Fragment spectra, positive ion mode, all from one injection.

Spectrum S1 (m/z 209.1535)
55.0551:44[C4H7+] 83.0498:41[C5H7O+] 83.0862:56[C6H11+] 93.0704:13[C7H9+] 95.0497:10[C6H7O+] 97.0653:11[C6H9O+] 97.1018:12[C7H13+] 107.0860:33[C8H11+] 109.0653:11[C7H9O+] 109.1016:32[C8H13+] 111.0809:13[C7H11O+ (loss of C6H10O)] 121.1015:39[C9H13+ (loss of C4H8O2)] 123.1171:15[C9H15+ (loss of C4H6O2)] 125.0964:17[C8H13O+ (loss of C5H8O)] 133.1013:19[C10H13+ (loss of C3H8O2)] 149.0963:12[C10H13O+ (loss of C3H8O)] 149.1327:13[C11H17+ (loss of C2H4O2)] 151.1119:78[C10H15O+ (loss of C3H6O)] 163.0588:14 167.1432:100[C11H19O+ (loss of C2H2O)] 173.1328:10[C13H17+ (loss of 2 H2O)] 209.1538:28[precursor]
Result: Composition C13H21O2+; not identified further. Estimated probability 1.00. Retention time: 571 s.

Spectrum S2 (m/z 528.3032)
86.0971:14[C5H12N+] 104.1077:2 116.0710:3 120.0812:3 141.1024:3 169.0974:4[C8H13N2O2+] 183.1495:6[C10H19N2O+] 184.0738:4 187.1080:6[C8H15N2O3+] 201.1237:23[C9H17N2O3+] 211.1446:3 229.1201:24[C10H17N2O4+] 229.1546:100 230.1581:3 284.1265:2 300.1579:3 300.1941:5[C14H26N3O4+]
Result: Ion C24H42N5O8+, likely [M+H]+ of C24H41N5O8; structure open. Estimated probability 0.93. Retention time: 571 s.

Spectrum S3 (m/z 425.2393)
70.0659:65[C4H8N+] 72.0816:29[C4H10N+] 84.0815:8[C5H10N+] 86.0971:19[C5H12N+] 87.0923:5[C4H11N2+] 110.0717:4 116.0711:23[C5H10NO2+] 120.0813:7[C8H10N+] 130.0655:4[C9H8N+] 130.0867:3 136.0759:4 148.1124:15[C10H14N+] 192.1022:3 208.0293:9 213.1238:100[C10H17N2O3+] 253.1552:3 265.0511:5 282.1174:3 297.1457:7[C14H21N2O5+] 309.0777:12 389.2457:4 407.2553:5
Result: Composition C20H33N4O6+; not identified further. Likely class: Polypeptides. Estimated probability 0.99. Retention time: 572 s.

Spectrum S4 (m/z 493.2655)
70.0659:20[C4H8N+] 72.0816:100[C4H10N+] 84.0815:17[C5H10N+] 86.0971:99[C5H12N+] 98.0970:13[C6H12N+] 116.0710:10[C5H10NO2+] 120.0811:59[C8H10N+] 155.1181:23[C8H15N2O+] 166.0865:22[C9H12NO2+] 185.1653:59[C10H21N2O+] 187.1444:22[C9H19N2O2+] 201.1238:11[C9H17N2O3+] 213.1600:11[C11H21N2O2+] 214.1917:14[C11H24N3O+] 229.2027:24[C11H25N4O+] 235.1078:17[C12H15N2O3+] 251.0707:14[C16H11O3+] 263.1031:17[C13H15N2O4+] 265.0864:44[C17H13O3+] 281.1138:12[C13H17N2O5+] 450.2397:10 464.2560:16
Result: Ion C24H37N4O7+, likely [M+H]+ of C24H36N4O7; structure open. Estimated probability 0.91. Retention time: 573 s.
Structure candidates for C24H36N4O7 [M+H]+, most likely first: CC(C)CC(NC(=O)C(N)C(C)C)C(=O)NC(CC(=O)O)C(=O)NC(Cc1ccccc1)C(=O)O (in silico), p=0.15; none of these, p=0.85

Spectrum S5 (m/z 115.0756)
55.0188:2 55.0552:21[C4H7+ (loss of C2H4O2)] 57.0345:14 59.0501:9[C3H7O+ (loss of C3H4O)] 67.0550:2[C5H7+ (loss of CH4O2)] 69.0344:3[C4H5O+ (loss of C2H6O)] 69.0707:100[C5H9+ (loss of CH2O2)] 70.0660:8 71.0500:2[C4H7O+ (loss of C2H4O)] 73.0656:18[C4H9O+ (loss of C2H2O)] 75.0270:3 75.0450:3 79.0550:4[C6H7+ (loss of 2 H2O)] 87.0449:2[C4H7O2+ (loss of C2H4)] 93.0373:3 97.0290:3 97.0654:48[C6H9O+ (loss of H2O)] 115.0759:19[precursor]
Result: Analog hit: Mevalolactone | CC1(O)CCOC(=O)C1 | [M+H]+ | delta -15.9949 | -O. That gives C6H10O2 ([M+H]+). Most simply one oxygen fewer (a deoxy form), position undetermined. The formula is firmer than the structure. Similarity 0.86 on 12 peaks. Retention time: 573 s.

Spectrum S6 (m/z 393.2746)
70.0660:14[C4H8N+] 72.0816:12[C4H10N+] 86.0971:46[C5H12N+] 88.0763:18[C4H10NO+] 98.0970:13[C6H12N+] 116.0710:25[C5H10NO2+] 117.0746:6 120.0812:55[C8H10N+] 121.0846:15 132.1022:8[C6H14NO2+] 155.1180:6[C8H15N2O+] 171.1495:10[C9H19N2O+] 175.0872:10[C10H11N2O+] 199.1446:45[C10H19N2O2+] 199.1808:8[C11H23N2O+] 200.1488:27 216.0882:6 217.0979:8 235.1080:100[C12H15N2O3+] 269.1542:6 300.1095:7 340.2277:7[C22H30NO2+ (loss of 2 H2O + NH3)]
Result: Best ion formula, uncertain: C22H37N2O4+. This ion alone may not settle the call. Estimated probability 0.70. Retention time: 574 s.

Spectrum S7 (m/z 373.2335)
73.0475:4 82.0657:80[C5H8N+] 84.0813:100[C5H10N+] 86.0969:5[C5H12N+] 91.0580:4 98.0604:6[C5H8NO+] 130.0863:34[C6H12NO2+] 191.1069:2 208.1334:12[C12H18NO2+] 210.1489:5[C12H20NO2+] 226.1436:4 228.1595:7[C12H22NO3+] 240.1594:5[C13H22NO3+] 264.1961:2 274.1804:4 287.0077:4 291.2068:33[C17H27N2O2+ (loss of CH6O4)] 309.2172:70[C17H29N2O3+ (loss of CH2O2 + H2O)] 327.2280:5[C17H31N2O4+ (loss of CH2O2)] 337.2126:5[C18H29N2O4+ (loss of 2 H2O)] 355.2226:75[C18H31N2O5+ (loss of H2O)] 373.2325:3[precursor]
Result: Ion C18H33N2O6+, likely [M+H]+ of C18H32N2O6; structure open. Estimated probability 0.94. Retention time: 575 s.

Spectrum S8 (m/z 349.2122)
70.0660:5[C4H8N+] 72.0816:4[C4H10N+] 84.0814:6[C5H10N+] 86.0972:7[C5H12N+] 88.0763:4[C4H10NO+] 110.0719:2 114.0667:2 116.0710:3 120.0813:3 136.0621:2 137.0461:2 138.1280:3 152.0709:14[C8H10NO2+] 154.0864:4 156.1386:100[C9H18NO+] 188.0709:3 192.1028:2 258.1130:4 275.0380:3 292.0636:2 303.1351:3 331.1302:3
Result: Ion C19H29N2O4+, likely [M+H]+ of C19H28N2O4; structure open. Likely class: Carboxylic acids and derivatives. Estimated probability 0.91. Retention time: 576 s.

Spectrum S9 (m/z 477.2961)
70.0659:5[C4H8N+] 72.0815:6[C4H10N+] 84.0814:100[C5H10N+] 86.0970:6[C5H12N+] 116.0710:3 120.0811:5[C8H10N+] 128.0708:2 130.0865:9[C6H12NO2+] 171.0766:2 190.1235:2 215.1402:3 219.0800:5 247.1807:2 293.1858:12[C16H25N2O3+] 294.2154:3 330.2060:2 413.2807:3 431.2912:9[C25H39N2O4+ (loss of CH2O2)] 441.2758:3 459.2864:9[C26H39N2O5+ (loss of H2O)] 477.2967:35[precursor]
Result: Composition C26H41N2O6+; not identified further. Estimated probability 0.99. Retention time: 576 s.
Structure candidates, most likely first: CCCCCC(O)C=CC1=C(CC=CCCCC(=O)O)C(C)(O)N(CCCCC(N)C(=O)O)C1=O as [M+H-H2O]+, p=0.08; CCCCCC(=O)C=CC1=C(CC=CCCCC(=O)O)C(C)N(CCCCC(N)C(=O)O)C1=O as [M+H]+ (in silico), p=0.04; none of these, p=0.88

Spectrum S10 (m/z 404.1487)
56.0504:4[C3H6N+] 70.0660:46[C4H8N+] 72.0816:9[C4H10N+] 84.0815:13[C5H10N+] 86.0971:30[C5H12N+] 88.0400:12[C3H6NO2+] 98.0606:10[C5H8NO+] 102.0919:47[C5H12NO+] 104.0534:16[C4H10NS+] 110.0717:8[C5H8N3+] 116.0710:100[C5H10NO2+] 120.0812:6[C8H10N+] 132.1022:5[C6H14NO2+] 146.0637:27[C6H12NOS+] 171.0769:12[C7H11N2O3+] 174.0588:21[C7H12NO2S+] 185.0925:4[C8H13N2O3+] 196.0610:25[C9H10NO4+] 213.0873:13[C9H13N2O4+] 216.1599:40[C11H22NO3+] 222.1125:6[C12H16NO3+] 231.0977:21[C9H15N2O5+]
Result: Ion C16H26N3O7S+, likely [M+H]+ of C16H25N3O7S; structure open. Estimated probability 0.97. Retention time: 577 s.
Structure candidates for C16H25N3O7S [M+H]+, most likely first: CSCCC(NC(C)=O)C(=O)NC(CC(=O)O)C(=O)N1CCCC1C(=O)O (in silico), p=0.22; none of these, p=0.78

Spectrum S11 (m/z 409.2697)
70.0660:100[C4H8N+] 72.0816:74[C4H10N+] 84.0815:38[C5H10N+] 86.0971:58[C5H12N+] 87.0924:11[C4H11N2+] 116.0710:24[C5H10NO2+] 120.0812:57[C8H10N+] 130.0655:13[C9H8N+] 175.0754:11[C11H11O2+] 177.1034:17[C10H13N2O+] 188.0711:33[C11H10NO2+] 217.1347:23[C13H17N2O+] 267.1388:14 269.1536:16 285.1487:14 326.2119:13[C21H28NO2+ (loss of CH9NO3)] 344.2230:16[C21H30NO3+ (loss of CH7NO2)] 355.2387:18[C22H31N2O2+ (loss of 3 H2O)] 356.2225:19[C22H30NO3+ (loss of 2 H2O + NH3)] 373.2494:49[C22H33N2O3+ (loss of 2 H2O)] 374.2328:33[C22H32NO4+ (loss of H2O + NH3)] 391.2603:97[C22H35N2O4+ (loss of H2O)]
Result: Ion C22H37N2O5+; neutral C22H36N2O5, RDBE 6; structure open. Retention time: 577 s.

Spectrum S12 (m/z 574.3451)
70.0659:27[C4H8N+] 72.0816:27[C4H10N+] 84.0815:5[C5H10N+] 86.0971:100[C5H12N+] 104.0534:6 116.0710:10[C5H10NO2+] 169.1338:4[C9H17N2O+] 173.1288:5[C8H17N2O2+] 186.1243:4[C8H16N3O2+] 187.1083:7[C8H15N2O3+] 187.1442:9[C9H19N2O2+] 197.1290:4[C10H17N2O2+] 199.1810:7[C11H23N2O+] 201.1238:44[C9H17N2O3+] 202.1273:4 213.1238:25[C10H17N2O3+] 214.1277:8 215.1040:5[C9H15N2O4+] 215.1395:10[C10H19N2O3+] 227.1030:5[C10H15N2O4+] 229.1186:39[C10H17N2O4+] 231.0611:5
Result: Ion C26H48N5O9+, likely [M+H]+ of C26H47N5O9; structure open. Estimated probability 0.98. Retention time: 578 s.

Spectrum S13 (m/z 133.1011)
55.0552:3[C4H7+ (loss of C6H6)] 67.0551:2 73.0656:7 79.0551:2 87.0447:2 91.0549:46[C7H7+ (loss of C3H6)] 105.0704:79[C8H9+ (loss of C2H4)] 106.0735:2 131.0858:5 133.1014:100[precursor]
Result: Composition C10H13+; not identified further. Estimated probability 1.00. Retention time: 578 s.

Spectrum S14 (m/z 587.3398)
86.0970:50[C5H12N+] 102.0554:7[C4H8NO2+] 132.1021:5[C6H14NO2+] 157.1336:3 173.0558:27[C6H9N2O4+] 185.0924:6[C8H13N2O3+] 199.0716:9[C8H11N2O4+] 199.1808:13[C11H23N2O+] 201.1236:7[C9H17N2O3+] 213.0873:8[C9H13N2O4+] 216.0979:8[C8H14N3O4+] 227.1755:10[C12H23N2O2+] 229.1184:6[C10H17N2O4+] 231.1705:8[C11H23N2O3+] 242.1501:4 244.0927:100 286.1400:4[C12H20N3O5+] 312.1558:5[C14H22N3O5+] 329.1823:12 342.1299:11 343.1324:5 357.1771:21[C15H25N4O6+]
Result: Ion C26H47N6O9+, likely [M+H]+ of C26H46N6O9; structure open. Estimated probability 0.97. Retention time: 579 s.

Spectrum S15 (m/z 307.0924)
70.0659:3 84.0450:2 84.0814:2 116.0710:6[C5H10NO2+] 130.0653:48[C9H8N+] 132.0446:5[C8H6NO+] 146.0602:10[C9H8NO+] 147.1171:2 157.0761:100[C10H9N2+] 158.0601:88[C10H8NO+] 175.0868:73[C10H11N2O+] 199.0871:5[C12H11N2O+] 201.0662:10[C11H9N2O2+] 201.1029:4 203.0820:7[C11H11N2O2+] 221.0921:6[C11H13N2O3+ (loss of C3H2O3)] 243.0767:19[C13H11N2O3+ (loss of CH2O2 + H2O)] 245.0922:5[C13H13N2O3+ (loss of CH2O3)] 247.0713:2 261.0872:23[C13H13N2O4+ (loss of CH2O2)] 271.0719:2 289.0833:3
Result: Ion C14H15N2O6+, likely [M+H]+ of C14H14N2O6; structure open. Estimated probability 0.97. Retention time: 580 s.

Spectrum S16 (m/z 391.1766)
70.0659:12[C4H8N+] 86.0971:15[C5H12N+] 116.0710:15[C5H10NO2+] 120.0811:15[C8H10N+] 130.0654:40[C9H8N+] 132.0810:17[C9H10N+] 144.0809:6[C10H10N+] 149.0235:23[C8H5O3+] 159.0918:100[C10H11N2+] 170.0602:33[C11H8NO+] 188.0709:10[C11H10NO2+] 199.1808:6 205.0977:5[C11H13N2O2+] 215.0819:7[C12H11N2O2+] 217.0976:8[C12H13N2O2+] 232.1181:21 243.0768:7[C13H11N2O3+] 245.0922:75[C13H13N2O3+] 308.2589:14 355.2964:12 373.3067:12 374.1507:7[C22H20N3O3+ (loss of NH3)]
Result: C22H22N4O3, [M+H]+: H-trp-trp-oh or an isomer (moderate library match). NC(Cc1c[nH]c2ccccc12)C(=O)NC(Cc1c[nH]c2ccccc12)C(=O)O. Retention time: 580 s.

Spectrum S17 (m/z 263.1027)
70.0659:3 83.0498:4 97.0653:4 107.0859:6[C8H11+] 115.0757:5[C6H11O2+] 116.0709:20[C5H10NO2+] 120.0811:14[C8H10N+] 121.0288:3 125.0964:3 130.0654:6[C9H8N+] 135.0807:2 157.0761:100[C10H9N2+] 158.0602:7[C10H8NO+] 175.0870:46[C10H11N2O+ (loss of C3H4O3)] 191.1071:3 199.0869:3 199.1120:4 203.0819:25[C11H11N2O2+ (loss of C2H4O2)] 217.0974:8[C12H13N2O2+ (loss of CH2O2)] 221.0923:34[C11H13N2O3+ (loss of C2H2O)] 245.0930:8[C13H13N2O3+ (loss of H2O)] 263.1026:3[precursor]
Result: Ion C13H15N2O4+, likely [M+H]+ of C13H14N2O4; structure open. Estimated probability 0.97. Retention time: 580 s.
Structure candidates for C13H14N2O4 [M+H]+, most likely first: CC(=O)N1C(C(=O)O)CC2(O)c3ccccc3NC12, p=0.23; 2-acetamido-3-(2-oxo-1,3-dihydroindol-3-yl)propanoic acid, CC(=O)NC(CC1C(=O)Nc2ccccc21)C(=O)O, p=0.06; 2-[acetyl(hydroxy)amino]-3-(1H-indol-3-yl)propanoic acid, CC(=O)N(O)C(Cc1c[nH]c2ccccc12)C(=O)O, p=0.03; none of these, p=0.68

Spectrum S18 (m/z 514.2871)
72.0816:8[C4H10N+] 84.0814:5[C5H10N+] 86.0971:55[C5H12N+] 110.0718:3 116.0710:9[C5H10NO2+] 120.0811:4[C8H10N+] 143.1181:3 171.1133:3 173.0559:3 181.0499:3 183.1496:5[C10H19N2O+] 201.1238:7[C9H17N2O3+] 211.1445:3 213.1238:4[C10H17N2O3+] 229.1218:8 229.1548:100[C11H21N2O3+] 258.1448:3 270.1812:4 284.1967:3 286.1407:15[C12H20N3O5+] 367.1154:5 514.2915:3[precursor]
Result: Ion C23H40N5O8+, likely [M+H]+ of C23H39N5O8; structure open. Estimated probability 0.99. Retention time: 581 s.

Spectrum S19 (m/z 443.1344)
70.0660:23[C4H8N+] 72.0816:24[C4H10N+] 84.0815:11[C5H10N+] 86.0971:38[C5H12N+] 110.0718:4 116.0711:24[C5H10NO2+] 120.0811:6[C8H10N+] 130.0654:3 130.0867:4[C6H12NO2+] 136.0760:4 182.0500:56[C6H8N5S+] 187.1082:13[C8H15N2O3+] 201.1240:19[C9H17N2O3+] 206.1182:3 208.0293:100 213.1238:4 215.1036:10[C9H15N2O4+] 215.1392:8[C10H19N2O3+] 229.1189:14[C10H17N2O4+] 229.1544:7 324.0773:6[C12H14N5O4S+] 327.0880:21[C11H15N6O4S+]
Result: Ion C16H23N6O7S+, likely [M+H]+ of C16H22N6O7S; structure open. Estimated probability 0.93. Retention time: 582 s.
Structure candidates for C16H22N6O7S [M+H]+, most likely first: CSc1nc(NC(=O)NC(C(=O)O)C(C)O)c2ncn(C3CC(O)C(CO)O3)c2n1 (in silico), p=0.22; none of these, p=0.78

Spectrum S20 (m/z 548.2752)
56.0504:11[C3H6N+] 70.0659:56[C4H8N+] 72.0816:23[C4H10N+] 84.0814:14[C5H10N+] 86.0971:99[C5H12N+] 104.0534:70[C4H10NS+] 110.0718:15[C5H8N3+] 116.0710:20[C5H10NO2+] 120.0812:15[C8H10N+] 136.0760:6[C8H10NO+] 156.0767:14[C6H10N3O2+] 159.0918:13[C10H11N2+] 181.0496:11[C9H9O4+] 183.1494:9[C10H19N2O+] 189.1242:10[C8H17N2O3+] 201.1238:100[C9H17N2O3+] 213.1234:7[C10H17N2O3+] 217.1370:29[C10H21N2OS+] 227.0847:9 229.1185:87[C10H17N2O4+] 245.1314:11 315.1379:7[C14H23N2O4S+]
Result: Ion C23H42N5O8S+, likely [M+H]+ of C23H41N5O8S; structure open. Estimated probability 0.98. Retention time: 582 s.

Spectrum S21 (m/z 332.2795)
70.0660:11[C4H8N+] 74.0608:17[C3H8NO+] 81.0707:14[C6H9+] 84.0815:17[C5H10N+] 86.0971:51[C5H12N+] 95.0861:14[C7H11+] 109.1016:10[C8H13+] 110.0718:9 116.0710:13[C5H10NO2+] 126.0555:10[C6H8NO2+] 130.0656:15 132.1023:32[C6H14NO2+] 139.0503:12 143.1182:29 159.0768:12 173.1291:15 189.1240:18 278.2486:30[C18H32NO+ (loss of 3 H2O)] 287.0918:22 296.2590:100[C18H34NO2+ (loss of 2 H2O)] 314.2695:99[C18H36NO3+ (loss of H2O)] 332.2802:54[precursor]
Result: Ion C18H38NO4+, likely [M+H]+ of C18H37NO4; structure open. Estimated probability 0.82. Retention time: 584 s.

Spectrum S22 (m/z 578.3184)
70.0659:13[C4H8N+] 72.0816:5[C4H10N+] 86.0970:78[C5H12N+] 102.0554:12[C4H8NO2+] 104.0533:5 116.0710:8[C5H10NO2+] 120.0811:100[C8H10N+] 132.1022:14[C6H14NO2+] 143.1181:43[C7H15N2O+] 171.1130:31[C8H15N2O2+] 186.0918:8[C12H12NO+] 187.0718:13[C7H11N2O4+] 201.1238:6[C9H17N2O3+] 245.1864:4[C12H25N2O3+] 249.1237:57[C13H17N2O3+] 277.1187:66[C14H17N2O4+] 282.1457:5[C13H20N3O4+] 300.1557:11[C13H22N3O5+] 316.1291:6[C16H18N3O4+] 334.1401:72[C16H20N3O5+] 481.2282:7 534.2537:5
Result: Ion C28H44N5O8+, likely [M+H]+ of C28H43N5O8; structure open. Estimated probability 0.98. Retention time: 584 s.

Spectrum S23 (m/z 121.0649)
53.0396:4 56.9658:3 59.0501:4 67.0551:4[C5H7+ (loss of C3H2O)] 77.0393:5[C6H5+ (loss of C2H4O)] 79.0550:19[C6H7+ (loss of C2H2O)] 84.9604:54 91.0549:27[C7H7+ (loss of CH2O)] 93.0705:64[C7H9+ (loss of CO)] 95.0498:27[C6H7O+ (loss of C2H2)] 102.9711:4 103.0548:100[C8H7+ (loss of H2O)] 104.0584:3 104.0717:3 105.0452:11 105.0705:5 121.0654:63[precursor]
Result: Composition C8H9O+; not identified further. Estimated probability 1.00. Retention time: 584 s.

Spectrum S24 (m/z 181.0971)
79.0549:1[C6H7+] 85.0291:1[C4H5O2+ (loss of C5H8N2)] 93.0705:1[C7H9+ (loss of C2H4N2O2)] 99.0446:1[C5H7O2+ (loss of C4H6N2)] 121.1014:1 122.0841:1[C7H10N2+•] 135.0809:2 135.0917:11[C8H11N2+ (loss of CH2O2)] 136.0998:3[C8H12N2+•] 137.0600:1[C8H9O2+ (loss of CH4N2)] 137.1074:1[C8H13N2+ (loss of CO2)] 153.0549:1 163.0868:11[C9H11N2O+ (loss of H2O)] 171.0655:1 181.0974:100[precursor]
Result: Composition C9H13N2O2+; not identified further. Estimated probability 1.00. Retention time: 584 s.

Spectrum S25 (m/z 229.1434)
67.0550:12[C5H7+] 71.0499:49[C4H7O+] 79.0549:8[C6H7+] 81.0705:10[C6H9+] 91.0547:29[C7H7+] 93.0704:8[C7H9+] 105.0703:12[C8H9+] 107.0859:7[C8H11+] 109.0652:4[C7H9O+] 119.0858:9[C9H11+] 121.1014:6[C9H13+] 125.0600:9[C7H9O2+] 131.0858:13[C10H11+ (loss of C2H10O4)] 133.0660:4[C9H9O+ (loss of C3H12O3)] 133.1013:100[C10H13+ (loss of C2H8O4)] 147.0805:7[C10H11O+ (loss of C2H10O3)] 147.1170:27[C11H15+ (loss of CH6O4)] 149.0962:10[C10H13O+ (loss of C2H8O3)] 151.1119:11[C10H15O+ (loss of C2H6O3)] 165.1276:5[C11H17O+ (loss of CH2O2 + H2O)] 175.1119:33[C12H15O+ (loss of 3 H2O)] 193.1226:31[C12H17O2+ (loss of 2 H2O)]
Result: Ion C12H21O4+, likely [M+H]+ of C12H20O4; structure open. Estimated probability 0.98. Retention time: 584 s.

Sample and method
Organism: Mus musculus
Mass spectrometer: Q-Exactive
Study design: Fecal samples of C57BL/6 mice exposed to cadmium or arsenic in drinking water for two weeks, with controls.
Preparation in this study: Fecal samples; nanoLC (EASY nLC-1000) with C18 pre-column and 15 cm self-packed column, 0.1% formic acid/80% acetonitrile gradient; Q-Exactive, data-dependent Top 10, HCD NCE 30.
Medium: drinking water
Time: 2 weeks exposure
Material: feces
Method: nanoLC Q-Exactive positive DDA
Strain: C57BL/6
Title: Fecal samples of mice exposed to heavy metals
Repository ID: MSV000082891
